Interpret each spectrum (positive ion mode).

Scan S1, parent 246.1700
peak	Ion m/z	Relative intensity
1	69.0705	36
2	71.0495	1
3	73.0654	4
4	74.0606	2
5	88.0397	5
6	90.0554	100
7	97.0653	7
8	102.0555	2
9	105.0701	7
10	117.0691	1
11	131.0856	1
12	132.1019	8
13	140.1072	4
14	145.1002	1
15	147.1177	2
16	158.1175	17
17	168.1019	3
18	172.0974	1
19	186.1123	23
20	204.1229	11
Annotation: Ion formula C12H24NO4+; adduct and structure open. Class: Carboxylic acids and derivatives. tR 408 s.
Annotated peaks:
  69.0705 C5H9+ loss of C7H15NO4
  88.0397 C3H6NO2+ loss of C9H18O2
  90.0554 C3H8NO2+ loss of C9H16O2
  97.0653 C6H9O+ loss of C6H15NO3
  105.0701 C8H9+ loss of C4H15NO4
  132.1019 C6H14NO2+ loss of C6H10O2
  158.1175 C8H16NO2+ loss of C4H8O2
  186.1123 C9H16NO3+ loss of C3H8O
  204.1229 C9H18NO4+ loss of C3H6

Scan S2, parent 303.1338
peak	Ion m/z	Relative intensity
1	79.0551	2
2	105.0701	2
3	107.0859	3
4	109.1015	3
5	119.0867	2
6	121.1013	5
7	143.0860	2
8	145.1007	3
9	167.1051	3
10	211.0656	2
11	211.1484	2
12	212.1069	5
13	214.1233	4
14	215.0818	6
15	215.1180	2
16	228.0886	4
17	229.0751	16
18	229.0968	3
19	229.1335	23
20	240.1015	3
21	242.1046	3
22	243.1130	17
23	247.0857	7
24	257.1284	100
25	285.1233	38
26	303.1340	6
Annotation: Ion formula C16H19N2O4+; adduct and structure open. tR 409 s.
Annotated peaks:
  121.1013 C9H13+ loss of C7H6N2O4
  212.1069 C14H14NO+ loss of C2H5NO3
  215.0818 C12H11N2O2+ loss of C4H8O2
  229.1335 C14H17N2O+ loss of C2H2O3
  243.1130 C14H15N2O2+ loss of C2H4O2
  257.1284 C15H17N2O2+ loss of CH2O2
  285.1233 C16H17N2O3+ loss of H2O
  303.1340 precursor

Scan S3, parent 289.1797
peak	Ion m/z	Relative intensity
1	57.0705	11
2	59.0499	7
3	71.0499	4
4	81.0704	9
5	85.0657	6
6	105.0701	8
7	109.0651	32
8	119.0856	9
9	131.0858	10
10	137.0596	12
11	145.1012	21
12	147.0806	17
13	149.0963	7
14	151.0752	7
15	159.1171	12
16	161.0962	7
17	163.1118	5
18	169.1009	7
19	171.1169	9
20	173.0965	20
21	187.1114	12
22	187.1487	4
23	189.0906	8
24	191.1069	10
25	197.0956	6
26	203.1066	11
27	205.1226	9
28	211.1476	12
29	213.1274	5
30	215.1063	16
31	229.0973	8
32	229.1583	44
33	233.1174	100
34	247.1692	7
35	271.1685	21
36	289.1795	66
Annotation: Ion formula C18H25O3+; adduct and structure open. tR 409 s.
Annotated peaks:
  57.0705 C4H9+
  59.0499 C3H7O+
  71.0499 C4H7O+
  81.0704 C6H9+
  85.0657 C5H9O+
  105.0701 C8H9+ loss of C10H16O3
  109.0651 C7H9O+ loss of C11H16O2
  119.0856 C9H11+ loss of C9H14O3
  131.0858 C10H11+ loss of C8H14O3
  137.0596 C8H9O2+ loss of C10H16O
  145.1012 C11H13+ loss of C7H12O3
  147.0806 C10H11O+ loss of C8H14O2
  149.0963 C10H13O+ loss of C8H12O2
  151.0752 C9H11O2+ loss of C9H14O
  159.1171 C12H15+ loss of C6H10O3
  161.0962 C11H13O+ loss of C7H12O2
  163.1118 C11H15O+ loss of C7H10O2
  169.1009 C13H13+ loss of C5H12O3
  171.1169 C13H15+ loss of C5H10O3
  173.0965 C12H13O+ loss of C6H12O2
  187.1114 C13H15O+ loss of C5H10O2
  187.1487 C14H19+ loss of C4H6O3
  189.0906 C12H13O2+ loss of C6H12O
  191.1069 C12H15O2+ loss of C6H10O
  203.1066 C13H15O2+ loss of C5H10O
  205.1226 C13H17O2+ loss of C5H8O
  213.1274 C15H17O+ loss of C3H8O2
  215.1063 C14H15O2+ loss of C4H10O
  229.1583 C16H21O+ loss of C2H4O2
  233.1174 C14H17O3+ loss of C4H8
  247.1692 C16H23O2+ loss of C2H2O
  289.1795 precursor

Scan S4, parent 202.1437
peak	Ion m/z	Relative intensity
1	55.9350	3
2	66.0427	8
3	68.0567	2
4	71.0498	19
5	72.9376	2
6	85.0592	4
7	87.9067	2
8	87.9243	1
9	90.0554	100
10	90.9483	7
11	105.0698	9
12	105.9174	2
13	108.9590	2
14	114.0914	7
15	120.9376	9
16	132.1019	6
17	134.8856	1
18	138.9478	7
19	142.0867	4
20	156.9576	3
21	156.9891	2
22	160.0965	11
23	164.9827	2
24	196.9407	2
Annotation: Likely formula C10H19NO3 ([M+H]+, ion C10H20NO3+). Class: Carboxylic acids and derivatives. tR 410 s.
Annotated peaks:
  71.0498 C4H7O+ loss of C6H13NO2
  90.0554 C3H8NO2+ loss of C7H12O
  105.0698 C8H9+ loss of C2H11NO3
  114.0914 C6H12NO+ loss of C4H8O2
  132.1019 C6H14NO2+ loss of C4H6O
  142.0867 C7H12NO2+ loss of C3H8O
  160.0965 C7H14NO3+ loss of C3H6

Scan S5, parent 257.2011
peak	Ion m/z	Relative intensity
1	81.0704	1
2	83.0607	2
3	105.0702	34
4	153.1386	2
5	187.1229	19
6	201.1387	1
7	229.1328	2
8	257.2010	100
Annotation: Ion formula C17H25N2+; adduct and structure open. tR 411 s.
Annotated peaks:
  83.0607 C4H7N2+ loss of C13H18
  105.0702 C8H9+ loss of C9H16N2
  153.1386 C9H17N2+ loss of C8H8
  187.1229 C12H15N2+ loss of C5H10
  257.2010 precursor

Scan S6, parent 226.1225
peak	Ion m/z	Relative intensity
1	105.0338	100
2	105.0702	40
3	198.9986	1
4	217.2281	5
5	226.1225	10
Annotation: Ion formula C15H16NO+; adduct and structure open. Class: Benzene and substituted derivatives. tR 414 s.
Annotated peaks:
  105.0338 C7H5O+ loss of C8H11N
  105.0702 C8H9+ loss of C7H7NO
  226.1225 precursor

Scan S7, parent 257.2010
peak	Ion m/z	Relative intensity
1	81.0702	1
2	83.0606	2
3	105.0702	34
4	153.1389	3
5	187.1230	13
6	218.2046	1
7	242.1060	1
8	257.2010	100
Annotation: Ion formula C17H25N2+; adduct and structure open. tR 417 s.
Annotated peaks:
  83.0606 C4H7N2+ loss of C13H18
  105.0702 C8H9+ loss of C9H16N2
  153.1389 C9H17N2+ loss of C8H8
  187.1230 C12H15N2+ loss of C5H10
  257.2010 precursor

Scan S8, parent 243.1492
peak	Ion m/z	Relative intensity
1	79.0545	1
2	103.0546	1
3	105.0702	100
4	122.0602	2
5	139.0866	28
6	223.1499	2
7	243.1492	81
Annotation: Ion formula C15H19N2O+; adduct and structure open. tR 418 s.
Annotated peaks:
  105.0702 C8H9+ loss of C7H10N2O
  139.0866 C7H11N2O+ loss of C8H8
  243.1492 precursor

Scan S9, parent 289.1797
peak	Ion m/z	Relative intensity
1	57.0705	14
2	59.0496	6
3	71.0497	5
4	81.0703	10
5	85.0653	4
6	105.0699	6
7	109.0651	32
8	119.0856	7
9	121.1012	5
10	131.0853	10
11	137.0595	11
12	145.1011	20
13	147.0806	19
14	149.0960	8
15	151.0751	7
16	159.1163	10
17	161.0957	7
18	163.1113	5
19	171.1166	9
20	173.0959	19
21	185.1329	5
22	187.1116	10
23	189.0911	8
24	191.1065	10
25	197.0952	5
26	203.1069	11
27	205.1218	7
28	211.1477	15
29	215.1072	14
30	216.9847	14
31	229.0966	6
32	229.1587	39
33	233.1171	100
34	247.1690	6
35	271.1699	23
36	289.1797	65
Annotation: Ion formula C18H25O3+; adduct and structure open. tR 420 s.
Annotated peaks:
  57.0705 C4H9+
  59.0496 C3H7O+
  71.0497 C4H7O+
  81.0703 C6H9+
  85.0653 C5H9O+
  105.0699 C8H9+ loss of C10H16O3
  109.0651 C7H9O+ loss of C11H16O2
  119.0856 C9H11+ loss of C9H14O3
  121.1012 C9H13+ loss of C9H12O3
  131.0853 C10H11+ loss of C8H14O3
  137.0595 C8H9O2+ loss of C10H16O
  145.1011 C11H13+ loss of C7H12O3
  147.0806 C10H11O+ loss of C8H14O2
  149.0960 C10H13O+ loss of C8H12O2
  151.0751 C9H11O2+ loss of C9H14O
  159.1163 C12H15+ loss of C6H10O3
  161.0957 C11H13O+ loss of C7H12O2
  163.1113 C11H15O+ loss of C7H10O2
  171.1166 C13H15+ loss of C5H10O3
  173.0959 C12H13O+ loss of C6H12O2
  185.1329 C14H17+ loss of C4H8O3
  187.1116 C13H15O+ loss of C5H10O2
  189.0911 C12H13O2+ loss of C6H12O
  191.1065 C12H15O2+ loss of C6H10O
  203.1069 C13H15O2+ loss of C5H10O
  211.1477 C16H19+ loss of C2H6O3
  215.1072 C14H15O2+ loss of C4H10O
  229.1587 C16H21O+ loss of C2H4O2
  233.1171 C14H17O3+ loss of C4H8
  247.1690 C16H23O2+ loss of C2H2O
  271.1699 C18H23O2+ loss of H2O
  289.1797 precursor

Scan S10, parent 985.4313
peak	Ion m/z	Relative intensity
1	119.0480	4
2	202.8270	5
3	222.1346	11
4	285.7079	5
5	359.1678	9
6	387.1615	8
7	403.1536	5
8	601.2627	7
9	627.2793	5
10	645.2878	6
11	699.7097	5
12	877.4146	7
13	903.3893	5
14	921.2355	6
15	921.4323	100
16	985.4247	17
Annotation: Unassigned. tR 422 s.

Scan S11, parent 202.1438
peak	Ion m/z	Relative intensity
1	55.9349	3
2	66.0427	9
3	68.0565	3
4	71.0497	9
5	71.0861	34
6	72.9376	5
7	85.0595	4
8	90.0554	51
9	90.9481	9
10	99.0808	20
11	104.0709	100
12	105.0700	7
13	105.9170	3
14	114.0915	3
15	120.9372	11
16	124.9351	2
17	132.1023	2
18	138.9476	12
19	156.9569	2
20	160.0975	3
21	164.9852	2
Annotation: Likely formula C10H19NO3 ([M+H]+, ion C10H20NO3+). Class: Carboxylic acids and derivatives. tR 422 s.
Annotated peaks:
  71.0497 C4H7O+ loss of C6H13NO2
  71.0861 C5H11+ loss of C5H9NO3
  90.0554 C3H8NO2+ loss of C7H12O
  99.0808 C6H11O+ loss of C4H9NO2
  104.0709 C4H10NO2+ loss of C6H10O
  105.0700 C8H9+ loss of C2H11NO3

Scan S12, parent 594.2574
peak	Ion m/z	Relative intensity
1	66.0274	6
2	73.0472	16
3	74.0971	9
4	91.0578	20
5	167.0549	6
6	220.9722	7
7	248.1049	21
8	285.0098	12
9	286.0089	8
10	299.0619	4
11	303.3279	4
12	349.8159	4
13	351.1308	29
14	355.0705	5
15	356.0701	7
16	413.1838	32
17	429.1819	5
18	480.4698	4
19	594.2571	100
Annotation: Unassigned. tR 425 s.

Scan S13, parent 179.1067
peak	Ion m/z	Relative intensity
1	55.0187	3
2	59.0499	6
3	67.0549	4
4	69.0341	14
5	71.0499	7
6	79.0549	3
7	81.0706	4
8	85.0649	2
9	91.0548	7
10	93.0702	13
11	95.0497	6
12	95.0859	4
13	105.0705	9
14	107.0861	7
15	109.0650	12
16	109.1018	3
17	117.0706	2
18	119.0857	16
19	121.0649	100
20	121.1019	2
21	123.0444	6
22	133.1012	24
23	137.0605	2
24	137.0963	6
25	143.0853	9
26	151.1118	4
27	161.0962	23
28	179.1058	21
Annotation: Ion formula C11H15O2+; adduct and structure open. tR 425 s.
Annotated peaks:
  59.0499 C3H7O+ loss of C8H8O
  69.0341 C4H5O+ loss of C7H10O
  71.0499 C4H7O+ loss of C7H8O
  81.0706 C6H9+ loss of C5H6O2
  91.0548 C7H7+ loss of C4H8O2
  93.0702 C7H9+ loss of C4H6O2
  95.0497 C6H7O+ loss of C5H8O
  105.0705 C8H9+ loss of C3H6O2
  107.0861 C8H11+ loss of C3H4O2
  109.0650 C7H9O+ loss of C4H6O
  119.0857 C9H11+ loss of C2H4O2
  121.0649 C8H9O+ loss of C3H6O
  123.0444 C7H7O2+ loss of C4H8
  133.1012 C10H13+ loss of CH2O2
  137.0963 C9H13O+ loss of C2H2O
  143.0853 C11H11+ loss of 2 H2O
  161.0962 C11H13O+ loss of H2O
  179.1058 precursor

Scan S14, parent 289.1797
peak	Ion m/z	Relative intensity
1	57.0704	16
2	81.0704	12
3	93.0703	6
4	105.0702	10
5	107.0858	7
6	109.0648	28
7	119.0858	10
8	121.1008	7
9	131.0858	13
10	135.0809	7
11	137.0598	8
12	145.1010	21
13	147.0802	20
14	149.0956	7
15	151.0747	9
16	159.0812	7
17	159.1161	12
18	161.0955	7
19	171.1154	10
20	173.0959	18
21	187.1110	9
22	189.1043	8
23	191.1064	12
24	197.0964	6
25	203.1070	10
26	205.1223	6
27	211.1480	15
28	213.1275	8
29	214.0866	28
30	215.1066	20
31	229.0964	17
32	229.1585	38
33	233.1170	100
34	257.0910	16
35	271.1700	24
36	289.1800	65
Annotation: Ion formula C18H25O3+; adduct and structure open. tR 426 s.
Annotated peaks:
  57.0704 C4H9+
  81.0704 C6H9+
  93.0703 C7H9+ loss of C11H16O3
  105.0702 C8H9+ loss of C10H16O3
  107.0858 C8H11+ loss of C10H14O3
  109.0648 C7H9O+ loss of C11H16O2
  119.0858 C9H11+ loss of C9H14O3
  121.1008 C9H13+ loss of C9H12O3
  131.0858 C10H11+ loss of C8H14O3
  135.0809 C9H11O+ loss of C9H14O2
  137.0598 C8H9O2+ loss of C10H16O
  145.1010 C11H13+ loss of C7H12O3
  147.0802 C10H11O+ loss of C8H14O2
  149.0956 C10H13O+ loss of C8H12O2
  159.0812 C11H11O+ loss of C7H14O2
  161.0955 C11H13O+ loss of C7H12O2
  173.0959 C12H13O+ loss of C6H12O2
  191.1064 C12H15O2+ loss of C6H10O
  203.1070 C13H15O2+ loss of C5H10O
  205.1223 C13H17O2+ loss of C5H8O
  211.1480 C16H19+ loss of C2H6O3
  213.1275 C15H17O+ loss of C3H8O2
  215.1066 C14H15O2+ loss of C4H10O
  229.1585 C16H21O+ loss of C2H4O2
  233.1170 C14H17O3+ loss of C4H8
  271.1700 C18H23O2+ loss of H2O
  289.1800 precursor

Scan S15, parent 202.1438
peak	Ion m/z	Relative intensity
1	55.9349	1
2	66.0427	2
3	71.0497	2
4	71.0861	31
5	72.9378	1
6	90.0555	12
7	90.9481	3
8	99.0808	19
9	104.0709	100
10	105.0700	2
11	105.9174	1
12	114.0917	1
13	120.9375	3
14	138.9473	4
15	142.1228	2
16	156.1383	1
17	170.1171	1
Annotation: Likely formula C10H19NO3 ([M+H]+, ion C10H20NO3+). Class: Carboxylic acids and derivatives. tR 428 s.
Annotated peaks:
  71.0861 C5H11+ loss of C5H9NO3
  90.0555 C3H8NO2+ loss of C7H12O
  99.0808 C6H11O+ loss of C4H9NO2
  104.0709 C4H10NO2+ loss of C6H10O

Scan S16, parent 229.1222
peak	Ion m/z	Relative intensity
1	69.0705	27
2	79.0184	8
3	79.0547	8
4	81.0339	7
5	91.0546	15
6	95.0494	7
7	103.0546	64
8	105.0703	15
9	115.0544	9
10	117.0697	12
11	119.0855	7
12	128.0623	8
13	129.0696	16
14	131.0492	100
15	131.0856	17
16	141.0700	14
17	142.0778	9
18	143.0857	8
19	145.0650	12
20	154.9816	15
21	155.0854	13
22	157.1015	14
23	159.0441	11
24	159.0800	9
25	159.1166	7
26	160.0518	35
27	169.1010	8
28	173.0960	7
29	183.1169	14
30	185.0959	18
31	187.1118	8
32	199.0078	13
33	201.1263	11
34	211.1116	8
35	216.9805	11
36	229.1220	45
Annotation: Ion formula C15H17O2+; adduct and structure open. tR 431 s.
Annotated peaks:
  69.0705 C5H9+ loss of C10H8O2
  79.0184 C5H3O+ loss of C10H14O
  79.0547 C6H7+ loss of C9H10O2
  81.0339 C5H5O+ loss of C10H12O
  91.0546 C7H7+ loss of C8H10O2
  95.0494 C6H7O+ loss of C9H10O
  103.0546 C8H7+ loss of C7H10O2
  105.0703 C8H9+ loss of C7H8O2
  115.0544 C9H7+ loss of C6H10O2
  117.0697 C9H9+ loss of C6H8O2
  119.0855 C9H11+ loss of C6H6O2
  129.0696 C10H9+ loss of C5H8O2
  131.0492 C9H7O+ loss of C6H10O
  131.0856 C10H11+ loss of C5H6O2
  141.0700 C11H9+ loss of C4H8O2
  143.0857 C11H11+ loss of C4H6O2
  145.0650 C10H9O+ loss of C5H8O
  155.0854 C12H11+ loss of C3H6O2
  157.1015 C12H13+ loss of C3H4O2
  159.0441 C10H7O2+ loss of C5H10
  159.0800 C11H11O+ loss of C4H6O
  159.1166 C12H15+ loss of C3H2O2
  160.0518 C10H8O2+•
  169.1010 C13H13+ loss of C2H4O2
  173.0960 C12H13O+ loss of C3H4O
  183.1169 C14H15+ loss of CH2O2
  185.0959 C13H13O+ loss of C2H4O
  187.1118 C13H15O+ loss of C2H2O
  211.1116 C15H15O+ loss of H2O
  229.1220 precursor

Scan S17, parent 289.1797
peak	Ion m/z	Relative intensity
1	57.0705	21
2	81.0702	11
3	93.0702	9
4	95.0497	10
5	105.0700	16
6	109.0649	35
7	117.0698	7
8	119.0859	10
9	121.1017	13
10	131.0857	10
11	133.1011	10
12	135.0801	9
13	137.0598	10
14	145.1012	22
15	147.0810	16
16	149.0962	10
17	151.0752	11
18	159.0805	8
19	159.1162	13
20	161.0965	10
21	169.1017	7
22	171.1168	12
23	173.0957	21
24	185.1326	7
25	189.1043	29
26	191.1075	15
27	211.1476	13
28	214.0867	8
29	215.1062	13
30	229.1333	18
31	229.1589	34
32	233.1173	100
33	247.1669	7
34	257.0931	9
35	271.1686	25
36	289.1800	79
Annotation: Ion formula C18H25O3+; adduct and structure open. tR 432 s.
Annotated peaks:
  57.0705 C4H9+
  81.0702 C6H9+
  93.0702 C7H9+ loss of C11H16O3
  95.0497 C6H7O+ loss of C12H18O2
  105.0700 C8H9+ loss of C10H16O3
  109.0649 C7H9O+ loss of C11H16O2
  117.0698 C9H9+ loss of C9H16O3
  119.0859 C9H11+ loss of C9H14O3
  121.1017 C9H13+ loss of C9H12O3
  131.0857 C10H11+ loss of C8H14O3
  133.1011 C10H13+ loss of C8H12O3
  135.0801 C9H11O+ loss of C9H14O2
  137.0598 C8H9O2+ loss of C10H16O
  145.1012 C11H13+ loss of C7H12O3
  147.0810 C10H11O+ loss of C8H14O2
  149.0962 C10H13O+ loss of C8H12O2
  151.0752 C9H11O2+ loss of C9H14O
  159.0805 C11H11O+ loss of C7H14O2
  159.1162 C12H15+ loss of C6H10O3
  161.0965 C11H13O+ loss of C7H12O2
  169.1017 C13H13+ loss of C5H12O3
  171.1168 C13H15+ loss of C5H10O3
  173.0957 C12H13O+ loss of C6H12O2
  185.1326 C14H17+ loss of C4H8O3
  191.1075 C12H15O2+ loss of C6H10O
  229.1589 C16H21O+ loss of C2H4O2
  233.1173 C14H17O3+ loss of C4H8
  289.1800 precursor

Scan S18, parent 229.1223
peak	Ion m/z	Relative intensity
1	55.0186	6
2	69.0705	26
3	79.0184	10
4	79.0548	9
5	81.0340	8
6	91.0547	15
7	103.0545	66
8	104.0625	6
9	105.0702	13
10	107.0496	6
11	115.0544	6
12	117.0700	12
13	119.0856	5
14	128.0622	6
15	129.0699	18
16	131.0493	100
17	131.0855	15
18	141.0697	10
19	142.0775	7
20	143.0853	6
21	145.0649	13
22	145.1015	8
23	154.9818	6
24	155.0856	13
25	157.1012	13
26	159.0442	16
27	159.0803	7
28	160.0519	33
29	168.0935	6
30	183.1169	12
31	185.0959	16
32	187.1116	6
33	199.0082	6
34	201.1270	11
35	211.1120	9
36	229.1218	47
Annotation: Ion formula C15H17O2+; adduct and structure open. tR 437 s.
Annotated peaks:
  55.0186 C3H3O+ loss of C12H14O
  69.0705 C5H9+ loss of C10H8O2
  79.0184 C5H3O+ loss of C10H14O
  79.0548 C6H7+ loss of C9H10O2
  81.0340 C5H5O+ loss of C10H12O
  91.0547 C7H7+ loss of C8H10O2
  103.0545 C8H7+ loss of C7H10O2
  105.0702 C8H9+ loss of C7H8O2
  107.0496 C7H7O+ loss of C8H10O
  115.0544 C9H7+ loss of C6H10O2
  117.0700 C9H9+ loss of C6H8O2
  119.0856 C9H11+ loss of C6H6O2
  129.0699 C10H9+ loss of C5H8O2
  131.0493 C9H7O+ loss of C6H10O
  131.0855 C10H11+ loss of C5H6O2
  141.0697 C11H9+ loss of C4H8O2
  143.0853 C11H11+ loss of C4H6O2
  145.0649 C10H9O+ loss of C5H8O
  145.1015 C11H13+ loss of C4H4O2
  155.0856 C12H11+ loss of C3H6O2
  157.1012 C12H13+ loss of C3H4O2
  159.0442 C10H7O2+ loss of C5H10
  159.0803 C11H11O+ loss of C4H6O
  160.0519 C10H8O2+•
  183.1169 C14H15+ loss of CH2O2
  185.0959 C13H13O+ loss of C2H4O
  187.1116 C13H15O+ loss of C2H2O
  201.1270 C14H17O+ loss of CO
  211.1120 C15H15O+ loss of H2O
  229.1218 precursor

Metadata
Source: Rivularia sp.
Acquired on: Q Exactive HF
Sample metadata: material: cyanobacterial biofilm crude extract
Data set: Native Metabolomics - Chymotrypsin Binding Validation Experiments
Keywords: Native Metabolomics, Protease Binder, Protein-Metabolite Interaction
